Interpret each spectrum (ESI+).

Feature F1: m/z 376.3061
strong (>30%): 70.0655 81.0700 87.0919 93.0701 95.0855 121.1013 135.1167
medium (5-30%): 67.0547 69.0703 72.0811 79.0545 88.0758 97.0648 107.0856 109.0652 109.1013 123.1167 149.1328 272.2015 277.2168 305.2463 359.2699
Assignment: The ion is C20H42NO5+. This ion alone may not settle the call. Confidence 0.93. RT 3.6 min.
Fragment ions: 305.2463 C20H33O2+ loss of H9NO3; 277.2168 C18H29O2+ loss of C2H13NO3; 149.1328 C11H17+; 135.1167 C10H15+; 123.1167 C9H15+; 121.1013 C9H13+; 109.1013 C8H13+; 109.0652 C7H9O+; 107.0856 C8H11+; 97.0648 C6H9O+; 95.0855 C7H11+; 93.0701 C7H9+; 81.0700 C6H9+; 79.0545 C6H7+; 69.0703 C5H9+; 67.0547 C5H7+

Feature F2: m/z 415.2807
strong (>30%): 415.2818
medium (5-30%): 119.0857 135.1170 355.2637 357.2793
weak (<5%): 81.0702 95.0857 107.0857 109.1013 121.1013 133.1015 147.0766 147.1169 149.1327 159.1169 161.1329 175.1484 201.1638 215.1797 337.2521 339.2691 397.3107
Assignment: The ion is C24H40NaO4+. Confidence 1.00. RT 5.0 min.
Fragment ions: 415.2818 C24H40NaO4+ (precursor); 357.2793 C24H37O2+ loss of H3NaO2; 355.2637 C24H35O2+ loss of H5NaO2; 339.2691 C24H35O+ loss of H5NaO3; 215.1797 C16H23+; 201.1638 C15H21+; 175.1484 C13H19+; 161.1329 C12H17+; 159.1169 C12H15+; 149.1327 C11H17+; 147.1169 C11H15+; 135.1170 C10H15+; 133.1015 C10H13+; 121.1013 C9H13+; 119.0857 C9H11+; 109.1013 C8H13+; 107.0857 C8H11+; 95.0857 C7H11+; 81.0702 C6H9+

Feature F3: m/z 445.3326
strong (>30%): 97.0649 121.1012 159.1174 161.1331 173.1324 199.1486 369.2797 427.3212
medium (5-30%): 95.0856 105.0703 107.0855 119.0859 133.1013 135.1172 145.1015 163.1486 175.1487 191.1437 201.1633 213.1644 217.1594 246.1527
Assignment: C28H45O4+; most likely C28H44O4 as [M+H]+. No structure assigned. Confidence 0.75. RT 4.2 min.
Fragment ions: 427.3212 C28H43O3+ loss of H2O; 369.2797 C25H37O2+ loss of C3H8O2; 217.1594 C15H21O+; 213.1644 C16H21+; 201.1633 C15H21+; 199.1486 C15H19+; 191.1437 C13H19O+; 175.1487 C13H19+; 173.1324 C13H17+; 163.1486 C12H19+; 161.1331 C12H17+; 159.1174 C12H15+; 145.1015 C11H13+; 135.1172 C10H15+; 133.1013 C10H13+; 121.1012 C9H13+; 119.0859 C9H11+; 107.0855 C8H11+; 105.0703 C8H9+; 97.0649 C6H9O+; 95.0856 C7H11+

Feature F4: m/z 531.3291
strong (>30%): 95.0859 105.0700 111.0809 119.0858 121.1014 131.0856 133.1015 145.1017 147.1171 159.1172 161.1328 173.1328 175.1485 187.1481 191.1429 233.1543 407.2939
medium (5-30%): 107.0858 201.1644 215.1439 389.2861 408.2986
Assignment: The ion is C29H48NaO7+. This ion alone may not settle the call. Confidence 0.97. RT 4.6 min.
Fragment ions: 389.2861 C28H37O+; 233.1543 C15H21O2+; 215.1439 C15H19O+; 201.1644 C15H21+; 191.1429 C13H19O+; 187.1481 C14H19+; 175.1485 C13H19+; 173.1328 C13H17+; 161.1328 C12H17+; 159.1172 C12H15+; 147.1171 C11H15+; 145.1017 C11H13+; 133.1015 C10H13+; 131.0856 C10H11+; 121.1014 C9H13+; 119.0858 C9H11+; 111.0809 C7H11O+; 107.0858 C8H11+; 105.0700 C8H9+; 95.0859 C7H11+

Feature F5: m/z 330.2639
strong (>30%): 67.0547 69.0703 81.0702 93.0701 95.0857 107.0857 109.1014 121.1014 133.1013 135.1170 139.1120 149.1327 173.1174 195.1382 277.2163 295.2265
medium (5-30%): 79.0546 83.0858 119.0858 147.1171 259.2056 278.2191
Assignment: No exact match. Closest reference: Protolichesterinic acid, C=C1C(=O)OC(CCCCCCCCCCCCC)C1C(=O)O ([M+NH4]+ 342.2639), shifted by -12.0000 (-C). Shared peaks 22, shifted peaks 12. Likely C18H32O4, observed as [M+NH4]+. The formula is firmer than the structure. RT 4.9 min.
Fragment ions: 295.2265 C18H31O3+ loss of H2O + NH3; 277.2163 C18H29O2+ loss of 2 H2O + NH3; 259.2056 C18H27O+ loss of H9NO3; 149.1327 C11H17+; 147.1171 C11H15+; 135.1170 C10H15+; 133.1013 C10H13+; 121.1014 C9H13+; 119.0858 C9H11+; 109.1014 C8H13+; 107.0857 C8H11+; 95.0857 C7H11+; 93.0701 C7H9+; 83.0858 C6H11+; 81.0702 C6H9+; 79.0546 C6H7+; 69.0703 C5H9+; 67.0547 C5H7+

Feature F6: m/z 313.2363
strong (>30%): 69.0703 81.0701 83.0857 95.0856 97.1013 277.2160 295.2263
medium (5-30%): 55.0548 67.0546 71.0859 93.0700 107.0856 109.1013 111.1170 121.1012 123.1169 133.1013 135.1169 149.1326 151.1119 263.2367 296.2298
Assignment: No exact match. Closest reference: FA 18:2 ([M+H]+ 281.2475), shifted by +31.9898 (+O2). (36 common, 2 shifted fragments) That gives C18H32O4 ([M+H]+). Probably two more oxygens; the site is not known. The formula is firmer than the structure. RT 5.1 min.
Fragment ions: 295.2263 C18H31O3+ loss of H2O; 277.2160 C18H29O2+ loss of 2 H2O; 151.1119 C10H15O+; 149.1326 C11H17+; 135.1169 C10H15+; 133.1013 C10H13+; 123.1169 C9H15+; 121.1012 C9H13+; 111.1170 C8H15+; 109.1013 C8H13+; 107.0856 C8H11+; 97.1013 C7H13+; 95.0856 C7H11+; 93.0700 C7H9+; 83.0857 C6H11+; 81.0701 C6H9+; 71.0859 C5H11+; 69.0703 C5H9+; 67.0546 C5H7+

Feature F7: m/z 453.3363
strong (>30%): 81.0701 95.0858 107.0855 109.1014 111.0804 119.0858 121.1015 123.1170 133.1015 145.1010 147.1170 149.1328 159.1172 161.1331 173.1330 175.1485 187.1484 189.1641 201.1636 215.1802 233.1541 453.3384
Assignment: The ion is C30H45O3+. Confidence 1.00. RT 4.5 min.
Fragment ions: 453.3384 C30H45O3+ (precursor); 233.1541 C15H21O2+; 215.1802 C16H23+; 201.1636 C15H21+; 189.1641 C14H21+; 187.1484 C14H19+; 175.1485 C13H19+; 173.1330 C13H17+; 161.1331 C12H17+; 159.1172 C12H15+; 149.1328 C11H17+; 147.1170 C11H15+; 145.1010 C11H13+; 133.1015 C10H13+; 123.1170 C9H15+; 121.1015 C9H13+; 119.0858 C9H11+; 111.0804 C7H11O+; 109.1014 C8H13+; 107.0855 C8H11+; 95.0858 C7H11+; 81.0701 C6H9+

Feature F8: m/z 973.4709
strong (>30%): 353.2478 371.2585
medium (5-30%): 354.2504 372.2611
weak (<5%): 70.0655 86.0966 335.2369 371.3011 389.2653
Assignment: The ion is C48H77O16S2+. This ion alone may not settle the call. Confidence 0.95. RT 3.7 min.
Fragment ions: 371.2585 C24H35O3+; 353.2478 C24H33O2+; 335.2369 C24H31O+

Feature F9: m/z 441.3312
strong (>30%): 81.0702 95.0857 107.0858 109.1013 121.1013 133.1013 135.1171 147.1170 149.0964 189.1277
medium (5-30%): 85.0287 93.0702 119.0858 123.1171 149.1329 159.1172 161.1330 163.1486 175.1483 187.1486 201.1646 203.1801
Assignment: The ion is C24H45N2O5+. This ion alone may not settle the call. Confidence 0.93. RT 4.8 min.
Fragment ions: 203.1801 C15H23+; 201.1646 C15H21+; 189.1277 C13H17O+; 187.1486 C14H19+; 175.1483 C13H19+; 163.1486 C12H19+; 161.1330 C12H17+; 159.1172 C12H15+; 149.1329 C11H17+; 149.0964 C10H13O+; 147.1170 C11H15+; 135.1171 C10H15+; 133.1013 C10H13+; 123.1171 C9H15+; 121.1013 C9H13+; 119.0858 C9H11+; 109.1013 C8H13+; 107.0858 C8H11+; 95.0857 C7H11+; 93.0702 C7H9+; 85.0287 C4H5O2+; 81.0702 C6H9+

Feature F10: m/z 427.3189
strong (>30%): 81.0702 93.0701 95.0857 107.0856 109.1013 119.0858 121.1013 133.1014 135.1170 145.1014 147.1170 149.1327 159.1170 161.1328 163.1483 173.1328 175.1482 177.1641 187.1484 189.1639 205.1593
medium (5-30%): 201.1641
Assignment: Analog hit: 24-oxocholesterol (LMST01010133) | CC(C)C(=O)CCC(C)C1CCC2C3CC=C4CC(O)CCC4(C)C3CCC12C | [M+H-H2O]+ | delta +43.9898 | +CO2. (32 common, 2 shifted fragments) That gives C28H43O3+. Most simply a carboxyl group added, position undetermined. The link is tentative. RT 4.9 min.
Fragment ions: 201.1641 C15H21+; 189.1639 C14H21+; 187.1484 C14H19+; 177.1641 C13H21+; 175.1482 C13H19+; 173.1328 C13H17+; 163.1483 C12H19+; 161.1328 C12H17+; 159.1170 C12H15+; 149.1327 C11H17+; 147.1170 C11H15+; 145.1014 C11H13+; 135.1170 C10H15+; 133.1014 C10H13+; 121.1013 C9H13+; 119.0858 C9H11+; 109.1013 C8H13+; 107.0856 C8H11+; 95.0857 C7H11+; 93.0701 C7H9+; 81.0702 C6H9+

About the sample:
Organism: Mus musculus
MS platform: Q Exactive
Material: feces
Strain: C57BL/6N
Method: C18 UHPLC, Q Exactive, positive mode
Project: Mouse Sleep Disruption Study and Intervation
